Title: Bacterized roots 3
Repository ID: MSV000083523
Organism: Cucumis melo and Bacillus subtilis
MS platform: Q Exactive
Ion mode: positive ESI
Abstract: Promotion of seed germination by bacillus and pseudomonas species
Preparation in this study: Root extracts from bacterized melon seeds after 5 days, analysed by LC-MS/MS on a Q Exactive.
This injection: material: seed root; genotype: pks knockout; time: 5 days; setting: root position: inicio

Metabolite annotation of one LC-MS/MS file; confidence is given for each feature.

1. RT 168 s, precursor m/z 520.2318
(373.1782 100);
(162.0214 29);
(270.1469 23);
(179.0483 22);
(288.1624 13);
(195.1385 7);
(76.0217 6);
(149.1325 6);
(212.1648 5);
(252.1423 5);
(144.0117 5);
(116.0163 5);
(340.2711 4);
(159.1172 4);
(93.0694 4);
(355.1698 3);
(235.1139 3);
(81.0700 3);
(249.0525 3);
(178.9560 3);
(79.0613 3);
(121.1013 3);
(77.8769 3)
Likely formula C22H37N3O9S ([M+H]+, ion C22H38N3O9S+). Class: Carboxylic acids and derivatives.
Peak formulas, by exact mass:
  76.0217 C2H6NS+
  116.0163 C4H6NOS+
  144.0117 C5H6NO2S+
  149.1325 C11H17+
  162.0214 C5H8NO3S+
  195.1385 C12H19O2+
  212.1648 C12H22NO2+
  252.1423 C14H22NOS+
  270.1469 C9H24N3O4S+
  288.1624 C14H26NO3S+
  373.1782 C17H29N2O5S+ (C5H9NO4 lost)

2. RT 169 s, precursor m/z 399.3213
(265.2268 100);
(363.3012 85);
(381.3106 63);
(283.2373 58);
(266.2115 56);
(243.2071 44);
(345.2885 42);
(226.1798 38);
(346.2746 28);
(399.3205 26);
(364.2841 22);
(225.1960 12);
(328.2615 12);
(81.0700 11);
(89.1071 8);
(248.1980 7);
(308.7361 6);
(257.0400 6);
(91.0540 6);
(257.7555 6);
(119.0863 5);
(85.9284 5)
Likely formula C22H42N2O4 ([M+H]+, ion C22H43N2O4+).
Peak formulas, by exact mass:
  81.0700 C6H9+
  89.1071 C4H13N2+
  91.0540 C7H7+
  119.0863 C9H11+
  225.1960 C13H25N2O+ (C9H18O3 lost)
  226.1798 C13H24NO2+ (C9H19NO2 lost)
  243.2071 C13H27N2O2+ (C9H16O2 lost)
  265.2268 C16H29N2O+ (C6H14O3 lost)
  266.2115 C16H28NO2+ (C6H15NO2 lost)
  283.2373 C16H31N2O2+ (C6H12O2 lost)
  328.2615 C22H34NO+ (H9NO3 lost)
  345.2885 C22H37N2O+ (3 H2O lost)
  346.2746 C22H36NO2+ (2 H2O + NH3 lost)
  363.3012 C22H39N2O2+ (2 H2O lost)
  364.2841 C22H38NO3+ (H2O + NH3 lost)
  381.3106 C22H41N2O3+ (H2O lost)
  399.3205 precursor

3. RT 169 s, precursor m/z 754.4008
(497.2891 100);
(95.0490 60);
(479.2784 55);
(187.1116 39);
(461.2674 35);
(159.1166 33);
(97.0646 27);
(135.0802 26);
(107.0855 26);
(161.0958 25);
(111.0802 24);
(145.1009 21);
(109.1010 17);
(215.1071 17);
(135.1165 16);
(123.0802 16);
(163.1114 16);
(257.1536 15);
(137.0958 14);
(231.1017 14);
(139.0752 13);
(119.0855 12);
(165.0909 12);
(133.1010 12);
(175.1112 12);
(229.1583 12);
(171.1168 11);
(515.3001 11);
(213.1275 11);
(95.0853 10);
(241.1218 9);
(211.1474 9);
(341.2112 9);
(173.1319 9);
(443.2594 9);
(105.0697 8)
Best ion formula, uncertain: C38H60NO14+.
Peak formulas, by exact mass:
  95.0490 C6H7O+
  95.0853 C7H11+
  97.0646 C6H9O+
  105.0697 C8H9+
  107.0855 C8H11+
  109.1010 C8H13+
  111.0802 C7H11O+
  119.0855 C9H11+
  123.0802 C8H11O+
  133.1010 C10H13+
  135.0802 C9H11O+
  135.1165 C10H15+
  137.0958 C9H13O+
  139.0752 C8H11O2+
  145.1009 C11H13+
  159.1166 C12H15+
  161.0958 C11H13O+
  163.1114 C11H15O+
  165.0909 C10H13O2+
  171.1168 C13H15+
  173.1319 C13H17+
  175.1112 C12H15O+
  187.1116 C13H15O+
  211.1474 C16H19+
  213.1275 C15H17O+
  215.1071 C14H15O2+
  229.1583 C16H21O+
  231.1017 C14H15O3+
  241.1218 C16H17O2+
  257.1536 C17H21O2+
  341.2112 C22H29O3+
  497.2891 C30H41O6+
  515.3001 C30H43O7+

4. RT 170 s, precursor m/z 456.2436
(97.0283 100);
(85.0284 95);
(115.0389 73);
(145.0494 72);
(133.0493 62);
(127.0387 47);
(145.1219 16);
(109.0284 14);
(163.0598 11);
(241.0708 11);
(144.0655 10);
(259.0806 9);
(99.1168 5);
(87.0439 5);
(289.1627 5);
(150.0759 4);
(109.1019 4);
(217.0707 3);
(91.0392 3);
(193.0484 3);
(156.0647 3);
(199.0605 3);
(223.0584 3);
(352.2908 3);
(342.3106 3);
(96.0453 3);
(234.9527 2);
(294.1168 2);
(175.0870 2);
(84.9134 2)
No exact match. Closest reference: 3-Hexenylvicianoside, CCC=CCCOC1OC(COC2OCC(O)C(O)C2O)C(O)C(O)C1O ([M+NH4]+ 412.2177), shifted by +44.0262 (+C2H4O). (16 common, 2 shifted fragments) So [M+NH4]+ of C19H34O11. The scaffold is a hypothesis.
Peak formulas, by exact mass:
  85.0284 C4H5O2+
  91.0392 C3H7O3+
  97.0283 C5H5O2+
  109.0284 C6H5O2+
  115.0389 C5H7O3+
  127.0387 C6H7O3+
  133.0493 C5H9O4+
  145.0494 C6H9O4+
  145.1219 C8H17O2+
  150.0759 C5H12NO4+
  163.0598 C6H11O5+
  193.0484 C10H9O4+
  199.0605 C9H11O5+
  217.0707 C9H13O6+
  241.0708 C11H13O6+
  289.1627 C14H25O6+ (C5H13NO5 lost)

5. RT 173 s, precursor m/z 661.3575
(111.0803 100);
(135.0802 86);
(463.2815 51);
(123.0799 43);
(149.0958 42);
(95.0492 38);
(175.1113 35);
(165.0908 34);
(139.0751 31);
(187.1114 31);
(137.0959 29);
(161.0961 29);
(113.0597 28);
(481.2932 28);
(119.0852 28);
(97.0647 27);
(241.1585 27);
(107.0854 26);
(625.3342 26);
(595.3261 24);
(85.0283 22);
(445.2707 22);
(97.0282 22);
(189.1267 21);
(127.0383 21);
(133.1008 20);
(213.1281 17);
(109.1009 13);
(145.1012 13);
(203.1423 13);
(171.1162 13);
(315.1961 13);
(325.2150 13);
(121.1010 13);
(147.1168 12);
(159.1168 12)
The ion is C36H53O11+. Class: Steroids and steroid derivatives.
Peak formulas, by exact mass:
  85.0283 C4H5O2+
  95.0492 C6H7O+
  97.0282 C5H5O2+
  97.0647 C6H9O+
  107.0854 C8H11+
  109.1009 C8H13+
  111.0803 C7H11O+
  113.0597 C6H9O2+
  119.0852 C9H11+
  121.1010 C9H13+
  123.0799 C8H11O+
  127.0383 C6H7O3+
  133.1008 C10H13+
  135.0802 C9H11O+
  137.0959 C9H13O+
  139.0751 C8H11O2+
  145.1012 C11H13+
  147.1168 C11H15+
  149.0958 C10H13O+
  159.1168 C12H15+
  161.0961 C11H13O+
  165.0908 C10H13O2+
  171.1162 C13H15+
  175.1113 C12H15O+
  187.1114 C13H15O+
  189.1267 C13H17O+
  203.1423 C14H19O+
  213.1281 C15H17O+
  241.1585 C17H21O+
  315.1961 C20H27O3+
  325.2150 C22H29O2+
  463.2815 C30H39O4+ (C6H14O7 lost)
  481.2932 C30H41O5+ (C6H12O6 lost)
  595.3261 C35H47O8+ (CH6O3 lost)
  625.3342 C36H49O9+ (2 H2O lost)

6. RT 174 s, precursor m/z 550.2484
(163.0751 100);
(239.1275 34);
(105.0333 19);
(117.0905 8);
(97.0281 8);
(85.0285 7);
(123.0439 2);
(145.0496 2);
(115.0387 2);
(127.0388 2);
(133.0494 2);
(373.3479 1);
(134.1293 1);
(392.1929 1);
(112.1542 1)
Likely formula C24H36O13 ([M+NH4]+, ion C24H40NO13+).
Peak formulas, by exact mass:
  85.0285 C4H5O2+
  97.0281 C5H5O2+
  105.0333 C7H5O+
  117.0905 C6H13O2+
  163.0751 C10H11O2+
  239.1275 C13H19O4+

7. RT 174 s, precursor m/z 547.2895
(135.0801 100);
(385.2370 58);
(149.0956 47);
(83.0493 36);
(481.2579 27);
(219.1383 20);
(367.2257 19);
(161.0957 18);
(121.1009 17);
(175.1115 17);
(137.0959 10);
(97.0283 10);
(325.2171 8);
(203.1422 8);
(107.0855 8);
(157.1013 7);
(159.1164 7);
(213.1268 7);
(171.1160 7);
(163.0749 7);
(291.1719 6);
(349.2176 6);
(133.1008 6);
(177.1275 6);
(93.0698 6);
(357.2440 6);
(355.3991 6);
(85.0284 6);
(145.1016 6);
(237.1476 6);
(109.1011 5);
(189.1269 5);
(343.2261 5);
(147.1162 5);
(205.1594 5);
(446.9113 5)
The ion is C30H43O9+. Class: Steroids and steroid derivatives.
Peak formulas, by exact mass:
  83.0493 C5H7O+
  85.0284 C4H5O2+
  93.0698 C7H9+
  97.0283 C5H5O2+
  107.0855 C8H11+
  109.1011 C8H13+
  121.1009 C9H13+
  133.1008 C10H13+
  135.0801 C9H11O+
  137.0959 C9H13O+
  145.1016 C11H13+
  147.1162 C11H15+
  149.0956 C10H13O+
  157.1013 C12H13+
  159.1164 C12H15+
  161.0957 C11H13O+
  163.0749 C10H11O2+
  171.1160 C13H15+
  175.1115 C12H15O+
  177.1275 C12H17O+
  189.1269 C13H17O+
  203.1422 C14H19O+
  205.1594 C14H21O+
  213.1268 C15H17O+
  219.1383 C14H19O2+
  237.1476 C14H21O3+
  325.2171 C22H29O2+
  343.2261 C22H31O3+
  367.2257 C24H31O3+ (C6H12O6 lost)
  385.2370 C24H33O4+ (C6H10O5 lost)
  481.2579 C29H37O6+ (CH6O3 lost)

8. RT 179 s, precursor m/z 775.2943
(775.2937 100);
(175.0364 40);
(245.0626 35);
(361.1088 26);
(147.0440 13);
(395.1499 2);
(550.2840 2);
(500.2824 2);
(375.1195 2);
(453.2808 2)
Not annotated.

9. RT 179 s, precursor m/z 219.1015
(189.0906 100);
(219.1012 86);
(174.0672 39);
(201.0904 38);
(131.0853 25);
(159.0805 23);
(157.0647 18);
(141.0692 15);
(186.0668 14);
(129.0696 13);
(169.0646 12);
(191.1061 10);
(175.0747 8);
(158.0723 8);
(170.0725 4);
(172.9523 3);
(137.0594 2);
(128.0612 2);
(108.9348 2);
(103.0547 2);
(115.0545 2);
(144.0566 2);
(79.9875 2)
The ion is C13H15O3+.
Peak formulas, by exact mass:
  129.0696 C10H9+ (C3H6O3 lost)
  131.0853 C10H11+ (C3H4O3 lost)
  141.0692 C11H9+ (C2H6O3 lost)
  157.0647 C11H9O+ (C2H6O2 lost)
  159.0805 C11H11O+ (C2H4O2 lost)
  169.0646 C12H9O+ (CH6O2 lost)
  174.0672 C11H10O2+•
  175.0747 C11H11O2+ (C2H4O lost)
  186.0668 C12H10O2+•
  189.0906 C12H13O2+ (CH2O lost)
  191.1061 C12H15O2+ (CO lost)
  201.0904 C13H13O2+ (H2O lost)
  219.1012 precursor

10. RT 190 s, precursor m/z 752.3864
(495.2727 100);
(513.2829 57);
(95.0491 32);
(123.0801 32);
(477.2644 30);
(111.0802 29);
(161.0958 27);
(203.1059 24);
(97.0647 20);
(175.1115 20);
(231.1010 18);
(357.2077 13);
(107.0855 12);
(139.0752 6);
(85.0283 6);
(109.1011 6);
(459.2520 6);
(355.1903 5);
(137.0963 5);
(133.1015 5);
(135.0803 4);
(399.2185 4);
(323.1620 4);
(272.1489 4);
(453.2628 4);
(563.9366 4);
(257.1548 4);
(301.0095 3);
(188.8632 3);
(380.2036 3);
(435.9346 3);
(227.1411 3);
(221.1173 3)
Likely formula C38H54O14 ([M+NH4]+, ion C38H58NO14+). Class: Steroids and steroid derivatives.
Ranked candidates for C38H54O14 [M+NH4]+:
  Colocynthoside A, CC(=O)OC(C)(C)C=CC(=O)C(C)(O)C1C(O)CC2(C)C3C(O)C=C4C(C=C(OC5OC(CO)C(O)C(O)C5O)C(=O)C4(C)C)C3(C)C(=O)CC12C 0.30
  other 0.70
Peak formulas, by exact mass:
  85.0283 C4H5O2+
  95.0491 C6H7O+
  97.0647 C6H9O+
  107.0855 C8H11+
  109.1011 C8H13+
  111.0802 C7H11O+
  123.0801 C8H11O+
  133.1015 C10H13+
  135.0803 C9H11O+
  137.0963 C9H13O+
  139.0752 C8H11O2+
  161.0958 C11H13O+
  175.1115 C12H15O+
  203.1059 C13H15O2+
  231.1010 C14H15O3+
  355.1903 C22H27O4+
  357.2077 C25H27NO+•
  495.2727 C30H39O6+
  513.2829 C30H41O7+

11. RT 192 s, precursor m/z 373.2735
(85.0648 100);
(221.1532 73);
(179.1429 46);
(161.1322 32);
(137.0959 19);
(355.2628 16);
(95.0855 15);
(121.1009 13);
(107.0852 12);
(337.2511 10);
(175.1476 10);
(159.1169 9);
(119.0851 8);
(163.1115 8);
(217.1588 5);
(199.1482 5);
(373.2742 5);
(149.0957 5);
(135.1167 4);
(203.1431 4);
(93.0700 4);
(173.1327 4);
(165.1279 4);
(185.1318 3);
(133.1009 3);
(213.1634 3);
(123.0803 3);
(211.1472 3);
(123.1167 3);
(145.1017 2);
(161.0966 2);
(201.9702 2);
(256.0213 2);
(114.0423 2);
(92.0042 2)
The ion is C24H37O3+. Class: Steroids and steroid derivatives.
Peak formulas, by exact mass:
  85.0648 C5H9O+
  95.0855 C7H11+
  107.0852 C8H11+
  119.0851 C9H11+
  121.1009 C9H13+
  135.1167 C10H15+
  137.0959 C9H13O+
  149.0957 C10H13O+
  159.1169 C12H15+
  161.1322 C12H17+
  163.1115 C11H15O+
  175.1476 C13H19+ (C11H18O3 lost)
  179.1429 C12H19O+ (C12H18O2 lost)
  199.1482 C15H19+ (C9H18O3 lost)
  217.1588 C15H21O+ (C9H16O2 lost)
  221.1532 C14H21O2+ (C10H16O lost)
  337.2511 C24H33O+ (2 H2O lost)
  355.2628 C24H35O2+ (H2O lost)
  373.2742 precursor

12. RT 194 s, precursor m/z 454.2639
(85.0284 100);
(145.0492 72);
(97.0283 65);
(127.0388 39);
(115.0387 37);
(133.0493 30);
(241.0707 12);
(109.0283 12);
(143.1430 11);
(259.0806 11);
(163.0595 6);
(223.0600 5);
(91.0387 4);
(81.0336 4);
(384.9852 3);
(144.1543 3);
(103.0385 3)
Likely formula C20H36O10 ([M+NH4]+, ion C20H40NO10+).
Peak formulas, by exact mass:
  85.0284 C4H5O2+
  91.0387 C3H7O3+
  97.0283 C5H5O2+
  109.0283 C6H5O2+
  115.0387 C5H7O3+
  127.0388 C6H7O3+
  133.0493 C5H9O4+
  143.1430 C9H19O+
  145.0492 C6H9O4+
  163.0595 C6H11O5+
  223.0600 C11H11O5+
  241.0707 C11H13O6+

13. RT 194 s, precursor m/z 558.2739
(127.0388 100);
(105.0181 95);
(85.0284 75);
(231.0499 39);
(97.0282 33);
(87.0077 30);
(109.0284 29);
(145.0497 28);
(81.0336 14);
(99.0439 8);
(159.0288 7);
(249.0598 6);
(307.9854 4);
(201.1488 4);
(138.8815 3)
Likely formula C23H40O14 ([M+NH4]+, ion C23H44NO14+).
Peak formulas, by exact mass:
  81.0336 C5H5O+
  85.0284 C4H5O2+
  87.0077 C3H3O3+
  97.0282 C5H5O2+
  99.0439 C5H7O2+
  105.0181 C3H5O4+
  109.0284 C6H5O2+
  127.0388 C6H7O3+
  145.0497 C6H9O4+
  159.0288 C6H7O5+
  201.1488 C11H21O3+
  231.0499 C9H11O7+
  249.0598 C9H13O8+

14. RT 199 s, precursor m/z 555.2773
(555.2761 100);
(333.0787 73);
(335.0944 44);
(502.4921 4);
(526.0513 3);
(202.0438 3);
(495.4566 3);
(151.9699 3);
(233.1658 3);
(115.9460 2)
Likely formula C26H44O11 ([M+Na]+, ion C26H44NaO11+).
Peak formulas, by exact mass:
  333.0787 C11H18NaO10+
  335.0944 C11H20NaO10+
  555.2761 precursor

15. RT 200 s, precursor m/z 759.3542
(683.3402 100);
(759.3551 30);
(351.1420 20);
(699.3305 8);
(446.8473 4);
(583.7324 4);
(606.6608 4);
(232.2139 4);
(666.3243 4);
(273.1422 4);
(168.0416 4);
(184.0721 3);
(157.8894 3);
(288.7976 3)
Likely formula C38H56O14 ([M+Na]+, ion C38H56NaO14+). Class: Steroids and steroid derivatives.
Ranked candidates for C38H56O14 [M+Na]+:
  CC(=O)OC(C)(C)C=CC(=O)C(C)(O)C1C(O)CC2(C)C3CC=C4C(CC(OC5OC(CO)C(O)C(O)C5O)C(=O)C4(C)C)C3(CO)C(=O)CC12C 0.06
  CC(C)(C=CC(=O)C(C)(O)C1C(O)CC2(C)C3CC=C4C(CC(OC5OC(CO)C(O)C(O)C5O)C(=O)C4(C)C)C3(C)C(=O)CC12C)OC(=O)CO (in silico) 0.04
  other 0.90
Peak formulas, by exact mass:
  699.3305 C36H52NaO12+ (C2H4O2 lost)
  759.3551 precursor

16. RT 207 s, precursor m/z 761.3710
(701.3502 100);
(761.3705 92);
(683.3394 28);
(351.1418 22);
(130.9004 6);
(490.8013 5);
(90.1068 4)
Likely formula C38H58O14 ([M+Na]+, ion C38H58NaO14+). Class: Steroids and steroid derivatives.
Ranked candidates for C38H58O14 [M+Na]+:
  CC(=O)OC(C)(C)C=CC(=O)C(C)(O)C1C(O)CC2(C)C3C(O)C=C4C(CC(OC5OC(CO)C(O)C(O)C5O)C(O)C4(C)C)C3(C)C(=O)CC12C (in silico) 0.10
  other 0.90
Peak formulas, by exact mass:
  701.3502 C36H54NaO12+ (C2H4O2 lost)
  761.3705 precursor

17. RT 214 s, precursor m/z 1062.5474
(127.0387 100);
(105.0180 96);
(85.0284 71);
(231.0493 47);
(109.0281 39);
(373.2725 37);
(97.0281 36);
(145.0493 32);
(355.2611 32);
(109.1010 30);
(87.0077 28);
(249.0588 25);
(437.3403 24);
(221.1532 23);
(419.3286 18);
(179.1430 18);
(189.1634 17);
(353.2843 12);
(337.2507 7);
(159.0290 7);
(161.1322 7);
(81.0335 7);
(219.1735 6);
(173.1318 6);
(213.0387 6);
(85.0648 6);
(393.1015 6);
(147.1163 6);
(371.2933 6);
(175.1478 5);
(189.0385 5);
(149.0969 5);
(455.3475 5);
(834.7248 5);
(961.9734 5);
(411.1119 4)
Likely formula C51H80O22 ([M+NH4]+, ion C51H84NO22+). Class: Prenol lipids.
Peak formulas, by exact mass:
  81.0335 C5H5O+
  85.0284 C4H5O2+
  85.0648 C5H9O+
  87.0077 C3H3O3+
  97.0281 C5H5O2+
  105.0180 C3H5O4+
  109.0281 C6H5O2+
  109.1010 C8H13+
  127.0387 C6H7O3+
  145.0493 C6H9O4+
  147.1163 C11H15+
  159.0290 C6H7O5+
  161.1322 C12H17+
  173.1318 C13H17+
  175.1478 C13H19+
  179.1430 C12H19O+
  189.0385 C7H9O6+
  189.1634 C14H21+
  213.0387 C9H9O6+
  219.1735 C15H23O+
  221.1532 C14H21O2+
  231.0493 C9H11O7+
  337.2507 C24H33O+
  353.2843 C25H37O+
  355.2611 C24H35O2+
  371.2933 C25H39O2+
  373.2725 C24H37O3+
  393.1015 C15H21O12+
  411.1119 C15H23O13+
  419.3286 C30H43O+
  437.3403 C30H45O2+

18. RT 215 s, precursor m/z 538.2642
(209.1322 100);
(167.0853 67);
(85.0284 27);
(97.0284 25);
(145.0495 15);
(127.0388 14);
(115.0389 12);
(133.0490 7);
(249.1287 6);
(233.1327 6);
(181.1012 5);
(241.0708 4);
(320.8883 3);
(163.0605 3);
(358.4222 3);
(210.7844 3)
Likely formula C27H36O10 ([M+NH4]+, ion C27H40NO10+).
Peak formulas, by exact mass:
  85.0284 C4H5O2+
  97.0284 C5H5O2+
  115.0389 C5H7O3+
  127.0388 C6H7O3+
  133.0490 C5H9O4+
  145.0495 C6H9O4+
  167.0853 C13H11+
  181.1012 C14H13+
  209.1322 C16H17+
  233.1327 C18H17+
